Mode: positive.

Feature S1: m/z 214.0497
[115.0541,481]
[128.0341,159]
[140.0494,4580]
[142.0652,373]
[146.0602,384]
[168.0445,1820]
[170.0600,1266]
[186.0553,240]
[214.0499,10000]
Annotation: Ion formula C12H8NO3+; adduct and structure open. Estimated probability 1.00. tR 9.8 min.
Peak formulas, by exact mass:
- 214.0499 precursor
- 186.0553 C11H8NO2+ loss of CO
- 170.0600 C11H8NO+ loss of CO2
- 168.0445 C11H6NO+ loss of CH2O2
- 142.0652 C10H8N+ loss of C2O3
- 140.0494 C10H6N+ loss of C2H2O3
- 115.0541 C9H7+ loss of C3HNO3

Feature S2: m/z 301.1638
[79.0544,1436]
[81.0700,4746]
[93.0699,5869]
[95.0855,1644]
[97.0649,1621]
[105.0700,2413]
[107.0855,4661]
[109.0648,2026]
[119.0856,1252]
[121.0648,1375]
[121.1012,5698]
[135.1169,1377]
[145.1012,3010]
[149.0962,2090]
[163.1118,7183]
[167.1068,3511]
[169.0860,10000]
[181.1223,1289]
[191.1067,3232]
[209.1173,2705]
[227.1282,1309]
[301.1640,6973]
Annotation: Best ion formula, uncertain: C15H25O6+. Estimated probability 0.76. tR 9.9 min.
Peak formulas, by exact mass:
- 301.1640 precursor
- 227.1282 C12H19O4+ loss of C3H6O2
- 209.1173 C12H17O3+ loss of C3H8O3
- 191.1067 C12H15O2+
- 181.1223 C11H17O2+
- 169.0860 C9H13O3+
- 167.1068 C10H15O2+
- 163.1118 C11H15O+
- 149.0962 C10H13O+
- 145.1012 C11H13+
- 135.1169 C10H15+
- 121.1012 C9H13+
- 121.0648 C8H9O+
- 119.0856 C9H11+
- 109.0648 C7H9O+
- 107.0855 C8H11+
- 105.0700 C8H9+
- 97.0649 C6H9O+
- 95.0855 C7H11+
- 93.0699 C7H9+
- 81.0700 C6H9+
- 79.0544 C6H7+

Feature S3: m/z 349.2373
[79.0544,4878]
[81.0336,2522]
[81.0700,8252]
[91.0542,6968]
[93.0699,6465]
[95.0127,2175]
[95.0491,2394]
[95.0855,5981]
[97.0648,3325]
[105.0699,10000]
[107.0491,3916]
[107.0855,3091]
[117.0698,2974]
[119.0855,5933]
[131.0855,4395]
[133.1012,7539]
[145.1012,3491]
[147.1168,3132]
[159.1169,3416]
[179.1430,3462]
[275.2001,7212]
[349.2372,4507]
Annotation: Ion formula C21H33O4+; adduct and structure open. Estimated probability 1.00. tR 9.9 min.
Peak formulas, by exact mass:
- 349.2372 precursor
- 275.2001 C18H27O2+ loss of C3H6O2
- 179.1430 C12H19O+
- 159.1169 C12H15+
- 147.1168 C11H15+
- 145.1012 C11H13+
- 133.1012 C10H13+
- 131.0855 C10H11+
- 119.0855 C9H11+
- 117.0698 C9H9+
- 107.0855 C8H11+
- 107.0491 C7H7O+
- 105.0699 C8H9+
- 97.0648 C6H9O+
- 95.0855 C7H11+
- 95.0491 C6H7O+
- 95.0127 C5H3O2+
- 93.0699 C7H9+
- 91.0542 C7H7+
- 81.0700 C6H9+
- 81.0336 C5H5O+
- 79.0544 C6H7+

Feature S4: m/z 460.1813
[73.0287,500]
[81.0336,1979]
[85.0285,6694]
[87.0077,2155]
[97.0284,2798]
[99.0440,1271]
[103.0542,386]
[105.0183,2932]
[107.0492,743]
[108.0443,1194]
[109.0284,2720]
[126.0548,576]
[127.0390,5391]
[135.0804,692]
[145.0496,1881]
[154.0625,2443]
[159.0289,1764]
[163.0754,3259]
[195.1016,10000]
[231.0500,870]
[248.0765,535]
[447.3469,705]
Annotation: Ion C20H30NO11+, likely [M+NH4]+ of C20H26O11; structure open. Estimated probability 0.99. tR 10.0 min.
Possible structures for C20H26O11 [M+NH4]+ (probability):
- C=CCc1cc(OC)c(OC2OC(COC(=O)CC(=O)O)C(O)C(O)C2O)c(OC)c1 (in silico), p=0.11
- something else, p=0.89
Peak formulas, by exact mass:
- 248.0765 C9H14NO7+
- 231.0500 C9H11O7+
- 195.1016 C11H15O3+
- 163.0754 C10H11O2+
- 159.0289 C6H7O5+
- 154.0625 C8H10O3+•
- 145.0496 C6H9O4+
- 135.0804 C9H11O+
- 127.0390 C6H7O3+
- 109.0284 C6H5O2+
- 107.0492 C7H7O+
- 105.0183 C3H5O4+
- 99.0440 C5H7O2+
- 97.0284 C5H5O2+
- 87.0077 C3H3O3+
- 85.0285 C4H5O2+
- 81.0336 C5H5O+
- 73.0287 C3H5O2+

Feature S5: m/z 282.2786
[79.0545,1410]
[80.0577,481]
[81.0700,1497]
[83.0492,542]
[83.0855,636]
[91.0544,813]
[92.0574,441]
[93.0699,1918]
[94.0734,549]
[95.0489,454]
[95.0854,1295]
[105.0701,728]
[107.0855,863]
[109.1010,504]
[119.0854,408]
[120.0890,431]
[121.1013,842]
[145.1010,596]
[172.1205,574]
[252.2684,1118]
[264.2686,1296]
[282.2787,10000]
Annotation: Ion formula C18H36NO+; adduct and structure open. Estimated probability 1.00. tR 10.1 min.
Peak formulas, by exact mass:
- 282.2787 precursor
- 264.2686 C18H34N+ loss of H2O
- 252.2684 C17H34N+ loss of CH2O
- 121.1013 C9H13+
- 119.0854 C9H11+
- 109.1010 C8H13+
- 107.0855 C8H11+
- 105.0701 C8H9+
- 95.0854 C7H11+
- 95.0489 C6H7O+
- 93.0699 C7H9+
- 91.0544 C7H7+
- 83.0855 C6H11+
- 83.0492 C5H7O+
- 81.0700 C6H9+
- 79.0545 C6H7+

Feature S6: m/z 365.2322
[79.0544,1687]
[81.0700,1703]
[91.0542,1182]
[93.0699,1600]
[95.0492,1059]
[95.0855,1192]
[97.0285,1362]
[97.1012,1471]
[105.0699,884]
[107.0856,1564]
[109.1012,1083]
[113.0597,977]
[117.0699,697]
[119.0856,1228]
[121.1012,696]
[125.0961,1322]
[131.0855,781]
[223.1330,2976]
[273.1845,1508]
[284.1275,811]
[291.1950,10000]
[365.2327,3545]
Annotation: Ion formula C21H33O5+; adduct and structure open. Estimated probability 0.99. tR 10.1 min.
Peak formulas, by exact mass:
- 365.2327 precursor
- 291.1950 C18H27O3+ loss of C3H6O2
- 273.1845 C18H25O2+ loss of C3H8O3
- 223.1330 C13H19O3+
- 131.0855 C10H11+
- 125.0961 C8H13O+
- 121.1012 C9H13+
- 119.0856 C9H11+
- 117.0699 C9H9+
- 113.0597 C6H9O2+
- 109.1012 C8H13+
- 107.0856 C8H11+
- 105.0699 C8H9+
- 97.1012 C7H13+
- 97.0285 C5H5O2+
- 95.0855 C7H11+
- 95.0492 C6H7O+
- 93.0699 C7H9+
- 91.0542 C7H7+
- 81.0700 C6H9+
- 79.0544 C6H7+

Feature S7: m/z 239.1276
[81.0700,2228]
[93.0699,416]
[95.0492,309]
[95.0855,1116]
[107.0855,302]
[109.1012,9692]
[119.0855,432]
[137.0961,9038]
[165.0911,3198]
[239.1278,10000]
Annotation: Ion formula C13H19O4+; adduct and structure open. Estimated probability 1.00. tR 9.9 min.
Peak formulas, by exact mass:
- 239.1278 precursor
- 165.0911 C10H13O2+ loss of C3H6O2
- 137.0961 C9H13O+
- 119.0855 C9H11+
- 109.1012 C8H13+
- 95.0855 C7H11+
- 93.0699 C7H9+
- 81.0700 C6H9+

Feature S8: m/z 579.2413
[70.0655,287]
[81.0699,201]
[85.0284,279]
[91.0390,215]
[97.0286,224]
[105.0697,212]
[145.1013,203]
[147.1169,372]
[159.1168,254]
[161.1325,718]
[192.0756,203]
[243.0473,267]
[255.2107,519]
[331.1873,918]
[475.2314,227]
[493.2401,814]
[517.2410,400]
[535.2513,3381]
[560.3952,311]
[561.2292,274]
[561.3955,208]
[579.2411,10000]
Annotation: Ion C27H40NaO12+, likely [M+Na]+ of C27H40O12; structure open. Estimated probability 0.92. tR 9.9 min.
Peak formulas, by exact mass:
- 579.2411 precursor
- 561.2292 C27H38NaO11+ loss of H2O
- 535.2513 C26H40NaO10+ loss of CO2
- 517.2410 C26H38NaO9+ loss of CH2O3
- 493.2401 C24H38NaO9+ loss of C3H2O3
- 331.1873 C18H28NaO4+
- 255.2107 C19H27+
- 243.0473 C8H12NaO7+
- 161.1325 C12H17+
- 159.1168 C12H15+
- 147.1169 C11H15+
- 145.1013 C11H13+
- 105.0697 C8H9+
- 97.0286 C5H5O2+
- 91.0390 C3H7O3+
- 85.0284 C4H5O2+
- 81.0699 C6H9+

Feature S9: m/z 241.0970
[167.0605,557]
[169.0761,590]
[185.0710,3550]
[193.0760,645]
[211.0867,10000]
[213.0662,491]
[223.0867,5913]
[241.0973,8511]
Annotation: Ion C14H13N2O2+, likely [M+H]+ of C14H12N2O2; structure open. Estimated probability 1.00. tR 9.9 min.
Possible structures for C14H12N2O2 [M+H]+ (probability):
- 3-hydroxy-1-(9H-pyrido[3,4-b]indol-1-yl)propan-1-one, O=C(CCO)c1nccc2c1[nH]c1ccccc12 (in silico), p=0.21
- something else, p=0.79
Peak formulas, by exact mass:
- 241.0973 precursor
- 223.0867 C14H11N2O+ loss of H2O
- 213.0662 C12H9N2O2+ loss of C2H4
- 211.0867 C13H11N2O+ loss of CH2O
- 193.0760 C13H9N2+ loss of CH4O2
- 185.0710 C11H9N2O+ loss of C3H4O
- 169.0761 C11H9N2+ loss of C3H4O2
- 167.0605 C11H7N2+ loss of C3H6O2

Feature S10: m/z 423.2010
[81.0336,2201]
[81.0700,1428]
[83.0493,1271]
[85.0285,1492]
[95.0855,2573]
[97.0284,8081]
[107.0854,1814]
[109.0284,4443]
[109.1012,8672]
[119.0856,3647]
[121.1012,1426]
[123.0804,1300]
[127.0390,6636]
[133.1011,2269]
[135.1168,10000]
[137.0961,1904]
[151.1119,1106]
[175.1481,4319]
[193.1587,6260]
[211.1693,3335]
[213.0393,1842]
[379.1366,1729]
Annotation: Ion formula C22H31O8+; adduct and structure open. Estimated probability 0.99. tR 9.8 min.
Peak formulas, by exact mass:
- 213.0393 C9H9O6+
- 211.1693 C13H23O2+
- 193.1587 C13H21O+
- 175.1481 C13H19+
- 151.1119 C10H15O+
- 137.0961 C9H13O+
- 135.1168 C10H15+
- 133.1011 C10H13+
- 127.0390 C6H7O3+
- 123.0804 C8H11O+
- 121.1012 C9H13+
- 119.0856 C9H11+
- 109.1012 C8H13+
- 109.0284 C6H5O2+
- 107.0854 C8H11+
- 97.0284 C5H5O2+
- 95.0855 C7H11+
- 85.0285 C4H5O2+
- 83.0493 C5H7O+
- 81.0700 C6H9+
- 81.0336 C5H5O+

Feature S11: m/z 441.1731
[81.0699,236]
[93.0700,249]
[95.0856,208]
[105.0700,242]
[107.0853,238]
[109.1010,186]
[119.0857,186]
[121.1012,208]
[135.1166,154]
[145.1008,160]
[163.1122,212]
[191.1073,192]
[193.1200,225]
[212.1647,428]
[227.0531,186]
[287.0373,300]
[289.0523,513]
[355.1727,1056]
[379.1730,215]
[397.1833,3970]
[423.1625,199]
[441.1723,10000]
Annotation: Ion C19H30NaO10+, likely [M+Na]+ of C19H30O10; structure open. Estimated probability 0.90. tR 9.9 min.
Possible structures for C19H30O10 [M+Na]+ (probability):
- CC(C)C1=CC(OC2OC(COC(=O)CC(=O)O)C(O)C(O)C2O)C(C)(O)CC1, p=0.12
- C=CC(C)(O)CCC=C(C)COC1OC(COC(=O)CC(=O)O)C(O)C(O)C1O (in silico), p=0.08
- something else, p=0.80
Peak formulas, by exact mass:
- 441.1723 precursor
- 423.1625 C19H28NaO9+ loss of H2O
- 397.1833 C18H30NaO8+ loss of CO2
- 379.1730 C18H28NaO7+ loss of CH2O3
- 355.1727 C16H28NaO7+ loss of C3H2O3
- 289.0523 C9H14NaO9+
- 287.0373 C9H12NaO9+
- 227.0531 C8H12NaO6+
- 193.1200 C10H18NaO2+
- 191.1073 C12H15O2+
- 163.1122 C11H15O+
- 145.1008 C11H13+
- 121.1012 C9H13+
- 119.0857 C9H11+
- 109.1010 C8H13+
- 107.0853 C8H11+
- 105.0700 C8H9+
- 95.0856 C7H11+
- 93.0700 C7H9+
- 81.0699 C6H9+

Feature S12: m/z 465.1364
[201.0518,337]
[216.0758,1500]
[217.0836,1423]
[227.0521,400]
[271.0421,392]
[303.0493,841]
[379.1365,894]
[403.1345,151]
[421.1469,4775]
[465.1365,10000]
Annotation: Ion C20H26NaO11+, likely [M+Na]+ of C20H26O11; structure open. Estimated probability 0.96. tR 10.0 min.
Possible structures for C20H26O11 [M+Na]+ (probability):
- CC=Cc1cc(OC)c(OC2OC(COC(=O)CC(=O)O)C(O)C(O)C2O)c(OC)c1 (in silico), p=0.18
- something else, p=0.82
Peak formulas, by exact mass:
- 465.1365 precursor
- 421.1469 C19H26NaO9+ loss of CO2
- 379.1365 C17H24NaO8+ loss of C3H2O3
- 271.0421 C9H12NaO8+
- 227.0521 C8H12NaO6+
- 217.0836 C11H14NaO3+
- 216.0758 C11H13NaO3+•
- 201.0518 C10H10NaO3+

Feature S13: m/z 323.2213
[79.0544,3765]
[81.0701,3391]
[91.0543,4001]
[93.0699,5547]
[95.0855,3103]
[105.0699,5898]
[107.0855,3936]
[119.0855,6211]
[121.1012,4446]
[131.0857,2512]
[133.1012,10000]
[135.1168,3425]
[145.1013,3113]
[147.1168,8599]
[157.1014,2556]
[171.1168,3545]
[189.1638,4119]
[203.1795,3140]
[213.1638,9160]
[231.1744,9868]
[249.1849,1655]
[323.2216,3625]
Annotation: Ion formula C19H31O4+; adduct and structure open. Estimated probability 1.00. tR 9.8 min.
Peak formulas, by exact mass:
- 323.2216 precursor
- 249.1849 C16H25O2+ loss of C3H6O2
- 231.1744 C16H23O+ loss of C3H8O3
- 213.1638 C16H21+
- 203.1795 C15H23+
- 189.1638 C14H21+
- 171.1168 C13H15+
- 157.1014 C12H13+
- 147.1168 C11H15+
- 145.1013 C11H13+
- 135.1168 C10H15+
- 133.1012 C10H13+
- 131.0857 C10H11+
- 121.1012 C9H13+
- 119.0855 C9H11+
- 107.0855 C8H11+
- 105.0699 C8H9+
- 95.0855 C7H11+
- 93.0699 C7H9+
- 91.0543 C7H7+
- 81.0701 C6H9+
- 79.0544 C6H7+

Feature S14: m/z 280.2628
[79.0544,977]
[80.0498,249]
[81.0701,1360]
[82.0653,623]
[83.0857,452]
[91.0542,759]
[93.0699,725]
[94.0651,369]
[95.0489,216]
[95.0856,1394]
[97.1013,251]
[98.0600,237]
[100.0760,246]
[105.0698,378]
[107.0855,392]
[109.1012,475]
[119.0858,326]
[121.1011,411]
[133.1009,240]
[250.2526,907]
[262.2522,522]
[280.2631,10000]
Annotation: Ion formula C18H34NO+; adduct and structure open. Estimated probability 0.98. tR 9.8 min.
Peak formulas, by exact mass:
- 280.2631 precursor
- 262.2522 C18H32N+ loss of H2O
- 250.2526 C17H32N+ loss of CH2O
- 133.1009 C10H13+
- 121.1011 C9H13+
- 119.0858 C9H11+
- 109.1012 C8H13+
- 107.0855 C8H11+
- 105.0698 C8H9+
- 100.0760 C5H10NO+
- 98.0600 C5H8NO+
- 97.1013 C7H13+
- 95.0856 C7H11+
- 95.0489 C6H7O+
- 94.0651 C6H8N+
- 93.0699 C7H9+
- 91.0542 C7H7+
- 83.0857 C6H11+
- 82.0653 C5H8N+
- 81.0701 C6H9+
- 80.0498 C5H6N+
- 79.0544 C6H7+

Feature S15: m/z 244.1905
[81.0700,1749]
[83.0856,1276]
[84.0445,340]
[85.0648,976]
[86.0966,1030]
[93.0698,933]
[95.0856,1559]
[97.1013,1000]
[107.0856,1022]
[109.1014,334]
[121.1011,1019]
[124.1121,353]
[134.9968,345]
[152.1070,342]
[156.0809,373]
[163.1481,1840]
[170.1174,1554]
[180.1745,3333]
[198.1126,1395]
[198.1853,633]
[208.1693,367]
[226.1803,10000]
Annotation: Ion C13H26NO3+, likely [M+H]+ of C13H25NO3; structure open. Class: Fatty Acyls. Estimated probability 0.94. tR 10.0 min.
Possible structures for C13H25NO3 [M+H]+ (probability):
- 13-amino-13-oxotridecanoic acid, NC(=O)CCCCCCCCCCCC(=O)O (in silico), p=0.21
- something else, p=0.79
Peak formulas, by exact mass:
- 226.1803 C13H24NO2+ loss of H2O
- 198.1853 C12H24NO+ loss of CH2O2
- 180.1745 C12H22N+ loss of CH2O2 + H2O
- 170.1174 C9H16NO2+ loss of C4H10O
- 163.1481 C12H19+ loss of CH7NO3
- 121.1011 C9H13+
- 107.0856 C8H11+
- 97.1013 C7H13+
- 95.0856 C7H11+
- 93.0698 C7H9+
- 86.0966 C5H12N+
- 85.0648 C5H9O+
- 83.0856 C6H11+
- 81.0700 C6H9+

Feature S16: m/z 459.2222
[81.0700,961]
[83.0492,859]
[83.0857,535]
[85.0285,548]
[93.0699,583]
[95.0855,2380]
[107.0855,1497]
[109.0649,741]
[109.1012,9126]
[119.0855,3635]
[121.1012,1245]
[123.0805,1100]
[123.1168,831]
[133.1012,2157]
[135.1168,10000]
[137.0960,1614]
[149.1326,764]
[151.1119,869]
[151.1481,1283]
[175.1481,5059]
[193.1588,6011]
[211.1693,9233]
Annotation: Ion formula C22H35O10+; adduct and structure open. Class: Fatty Acyls. Estimated probability 1.00. tR 9.8 min.
Peak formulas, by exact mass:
- 211.1693 C13H23O2+
- 193.1588 C13H21O+
- 175.1481 C13H19+
- 151.1481 C11H19+
- 151.1119 C10H15O+
- 149.1326 C11H17+
- 137.0960 C9H13O+
- 135.1168 C10H15+
- 133.1012 C10H13+
- 123.1168 C9H15+
- 123.0805 C8H11O+
- 121.1012 C9H13+
- 119.0855 C9H11+
- 109.1012 C8H13+
- 109.0649 C7H9O+
- 107.0855 C8H11+
- 95.0855 C7H11+
- 93.0699 C7H9+
- 85.0285 C4H5O2+
- 83.0857 C6H11+
- 83.0492 C5H7O+
- 81.0700 C6H9+

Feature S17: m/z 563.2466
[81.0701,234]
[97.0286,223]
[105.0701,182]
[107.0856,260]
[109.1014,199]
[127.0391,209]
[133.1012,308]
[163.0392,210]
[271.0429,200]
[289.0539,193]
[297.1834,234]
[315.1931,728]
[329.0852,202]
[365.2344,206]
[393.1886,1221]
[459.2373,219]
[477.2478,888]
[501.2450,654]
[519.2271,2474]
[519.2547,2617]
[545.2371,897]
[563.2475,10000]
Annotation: Ion C27H40NaO11+, likely [M+Na]+ of C27H40O11; structure open. Estimated probability 0.93. tR 10.2 min.
Peak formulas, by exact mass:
- 563.2475 precursor
- 545.2371 C27H38NaO10+ loss of H2O
- 519.2547 C26H40NaO9+ loss of CO2
- 501.2450 C26H38NaO8+ loss of CH2O3
- 393.1886 C19H30NaO7+
- 329.0852 C12H18NaO9+
- 315.1931 C18H28NaO3+
- 297.1834 C18H26NaO2+
- 289.0539 C9H14NaO9+
- 271.0429 C9H12NaO8+
- 163.0392 C9H7O3+
- 133.1012 C10H13+
- 127.0391 C6H7O3+
- 109.1014 C8H13+
- 107.0856 C8H11+
- 105.0701 C8H9+
- 97.0286 C5H5O2+
- 81.0701 C6H9+

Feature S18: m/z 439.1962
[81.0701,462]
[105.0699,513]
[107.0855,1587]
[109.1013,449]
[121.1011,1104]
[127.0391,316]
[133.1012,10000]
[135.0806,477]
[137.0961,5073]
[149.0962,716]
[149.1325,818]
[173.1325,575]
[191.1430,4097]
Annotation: Ion formula C22H31O9+; adduct and structure open. Estimated probability 0.94. tR 9.7 min.
Peak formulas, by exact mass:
- 191.1430 C13H19O+
- 173.1325 C13H17+
- 149.1325 C11H17+
- 149.0962 C10H13O+
- 137.0961 C9H13O+
- 135.0806 C9H11O+
- 133.1012 C10H13+
- 121.1011 C9H13+
- 109.1013 C8H13+
- 107.0855 C8H11+
- 105.0699 C8H9+
- 81.0701 C6H9+

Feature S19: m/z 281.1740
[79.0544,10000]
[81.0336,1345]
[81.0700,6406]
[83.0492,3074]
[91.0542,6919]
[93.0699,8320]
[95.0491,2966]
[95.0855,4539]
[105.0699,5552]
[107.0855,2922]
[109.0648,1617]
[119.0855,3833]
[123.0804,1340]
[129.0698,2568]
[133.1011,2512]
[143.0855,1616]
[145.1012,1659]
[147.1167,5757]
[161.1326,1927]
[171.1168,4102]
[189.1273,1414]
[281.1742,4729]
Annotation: Ion formula C16H25O4+; adduct and structure open. Estimated probability 1.00. tR 10.0 min.
Peak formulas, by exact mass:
- 281.1742 precursor
- 189.1273 C13H17O+ loss of C3H8O3
- 171.1168 C13H15+
- 161.1326 C12H17+
- 147.1167 C11H15+
- 145.1012 C11H13+
- 143.0855 C11H11+
- 133.1011 C10H13+
- 129.0698 C10H9+
- 123.0804 C8H11O+
- 119.0855 C9H11+
- 109.0648 C7H9O+
- 107.0855 C8H11+
- 105.0699 C8H9+
- 95.0855 C7H11+
- 95.0491 C6H7O+
- 93.0699 C7H9+
- 91.0542 C7H7+
- 83.0492 C5H7O+
- 81.0700 C6H9+
- 81.0336 C5H5O+
- 79.0544 C6H7+

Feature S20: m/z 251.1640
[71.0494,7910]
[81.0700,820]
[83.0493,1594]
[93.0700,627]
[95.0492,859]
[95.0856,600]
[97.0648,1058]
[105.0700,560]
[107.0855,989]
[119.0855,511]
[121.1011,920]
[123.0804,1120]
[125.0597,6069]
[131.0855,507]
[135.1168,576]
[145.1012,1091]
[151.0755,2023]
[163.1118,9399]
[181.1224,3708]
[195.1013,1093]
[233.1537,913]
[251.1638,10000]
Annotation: Ion formula C15H23O3+; adduct and structure open. Estimated probability 1.00. tR 10.0 min.
Peak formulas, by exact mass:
- 251.1638 precursor
- 233.1537 C15H21O2+ loss of H2O
- 195.1013 C11H15O3+ loss of C4H8
- 181.1224 C11H17O2+ loss of C4H6O
- 163.1118 C11H15O+ loss of C4H8O2
- 151.0755 C9H11O2+
- 145.1012 C11H13+
- 135.1168 C10H15+
- 131.0855 C10H11+
- 125.0597 C7H9O2+
- 123.0804 C8H11O+
- 121.1011 C9H13+
- 119.0855 C9H11+
- 107.0855 C8H11+
- 105.0700 C8H9+
- 97.0648 C6H9O+
- 95.0856 C7H11+
- 95.0492 C6H7O+
- 93.0700 C7H9+
- 83.0493 C5H7O+
- 81.0700 C6H9+
- 71.0494 C4H7O+

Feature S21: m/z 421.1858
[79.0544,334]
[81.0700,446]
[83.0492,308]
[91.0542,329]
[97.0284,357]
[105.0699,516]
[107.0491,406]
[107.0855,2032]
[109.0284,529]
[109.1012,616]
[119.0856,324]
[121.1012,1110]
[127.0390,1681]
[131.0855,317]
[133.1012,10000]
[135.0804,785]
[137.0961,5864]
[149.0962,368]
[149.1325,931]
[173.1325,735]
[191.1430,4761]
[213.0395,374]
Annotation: Ion formula C22H29O8+; adduct and structure open. Estimated probability 0.93. tR 9.7 min.
Peak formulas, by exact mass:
- 191.1430 C13H19O+
- 173.1325 C13H17+
- 149.1325 C11H17+
- 137.0961 C9H13O+
- 135.0804 C9H11O+
- 133.1012 C10H13+
- 127.0390 C6H7O3+
- 121.1012 C9H13+
- 109.1012 C8H13+
- 109.0284 C6H5O2+
- 107.0855 C8H11+
- 107.0491 C7H7O+
- 105.0699 C8H9+
- 81.0700 C6H9+

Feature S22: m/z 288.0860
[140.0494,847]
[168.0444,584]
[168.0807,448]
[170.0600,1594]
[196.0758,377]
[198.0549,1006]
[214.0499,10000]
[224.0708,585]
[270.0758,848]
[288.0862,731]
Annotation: Best ion formula, uncertain: C15H14NO5+. Estimated probability 0.59. tR 9.8 min.
Peak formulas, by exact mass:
- 288.0862 precursor
- 270.0758 C15H12NO4+ loss of H2O
- 224.0708 C14H10NO2+ loss of CH2O2 + H2O
- 214.0499 C12H8NO3+ loss of C3H6O2
- 198.0549 C12H8NO2+ loss of C3H6O3
- 170.0600 C11H8NO+
- 168.0807 C12H10N+
- 168.0444 C11H6NO+
- 140.0494 C10H6N+

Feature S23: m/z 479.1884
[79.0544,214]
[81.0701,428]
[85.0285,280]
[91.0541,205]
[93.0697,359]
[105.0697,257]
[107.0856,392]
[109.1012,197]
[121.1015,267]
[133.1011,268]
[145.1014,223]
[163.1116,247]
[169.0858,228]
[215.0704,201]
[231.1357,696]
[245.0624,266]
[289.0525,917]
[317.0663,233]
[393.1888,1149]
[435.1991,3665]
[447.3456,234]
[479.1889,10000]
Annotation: Ion C22H32NaO10+, likely [M+Na]+ of C22H32O10; structure open. Estimated probability 0.95. tR 9.9 min.
Possible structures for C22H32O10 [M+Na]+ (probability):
- CC1=CC(=O)CC(C)(C)C1C=CC(C)OC1OC(COC(=O)CC(=O)O)C(O)C(O)C1O (in silico), p=0.10
- something else, p=0.90
Peak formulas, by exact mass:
- 479.1889 precursor
- 435.1991 C21H32NaO8+ loss of CO2
- 393.1888 C19H30NaO7+ loss of C3H2O3
- 289.0525 C9H14NaO9+
- 245.0624 C8H14NaO7+
- 231.1357 C13H20NaO2+
- 215.0704 C13H11O3+
- 169.0858 C9H13O3+
- 163.1116 C11H15O+
- 145.1014 C11H13+
- 133.1011 C10H13+
- 121.1015 C9H13+
- 109.1012 C8H13+
- 107.0856 C8H11+
- 105.0697 C8H9+
- 93.0697 C7H9+
- 91.0541 C7H7+
- 85.0285 C4H5O2+
- 81.0701 C6H9+
- 79.0544 C6H7+

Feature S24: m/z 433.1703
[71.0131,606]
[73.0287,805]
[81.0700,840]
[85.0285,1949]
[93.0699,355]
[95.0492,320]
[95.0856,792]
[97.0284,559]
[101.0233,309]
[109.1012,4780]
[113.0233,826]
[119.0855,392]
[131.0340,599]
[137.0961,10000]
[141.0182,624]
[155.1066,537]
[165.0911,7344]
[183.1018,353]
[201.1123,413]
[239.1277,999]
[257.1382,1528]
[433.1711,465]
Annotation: Best ion formula, uncertain: C19H29O11+. Estimated probability 0.56. tR 9.9 min.
Peak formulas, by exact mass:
- 433.1711 precursor
- 257.1382 C13H21O5+
- 239.1277 C13H19O4+
- 201.1123 C10H17O4+
- 165.0911 C10H13O2+
- 155.1066 C9H15O2+
- 141.0182 C6H5O4+
- 137.0961 C9H13O+
- 131.0340 C5H7O4+
- 113.0233 C5H5O3+
- 109.1012 C8H13+
- 97.0284 C5H5O2+
- 95.0856 C7H11+
- 85.0285 C4H5O2+
- 81.0700 C6H9+
- 73.0287 C3H5O2+
- 71.0131 C3H3O2+

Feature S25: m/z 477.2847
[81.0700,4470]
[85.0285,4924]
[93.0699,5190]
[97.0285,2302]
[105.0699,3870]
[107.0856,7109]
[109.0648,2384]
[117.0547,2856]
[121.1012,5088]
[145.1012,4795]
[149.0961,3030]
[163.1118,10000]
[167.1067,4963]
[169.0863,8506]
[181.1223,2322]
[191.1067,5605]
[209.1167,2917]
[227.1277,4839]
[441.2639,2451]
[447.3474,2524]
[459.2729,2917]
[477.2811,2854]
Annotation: Best ion formula, uncertain: C27H41O7+. Estimated probability 0.70. tR 9.9 min.
Peak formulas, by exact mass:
- 477.2811 precursor
- 459.2729 C27H39O6+ loss of H2O
- 441.2639 C27H37O5+ loss of 2 H2O
- 227.1277 C12H19O4+
- 209.1167 C12H17O3+
- 191.1067 C12H15O2+
- 181.1223 C11H17O2+
- 169.0863 C9H13O3+
- 167.1067 C10H15O2+
- 163.1118 C11H15O+
- 149.0961 C10H13O+
- 145.1012 C11H13+
- 121.1012 C9H13+
- 117.0547 C5H9O3+
- 109.0648 C7H9O+
- 107.0856 C8H11+
- 105.0699 C8H9+
- 97.0285 C5H5O2+
- 93.0699 C7H9+
- 85.0285 C4H5O2+
- 81.0700 C6H9+

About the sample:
Organism: Solanum lycopersicum
MS platform: Q Exactive
This injection: material: Seedling; time: 2 days post planting; method: Scherzo column, positive ESI, Q Exactive; extract: methanol-water (1:1)
Title: Tomato Endophyte Positive Mode
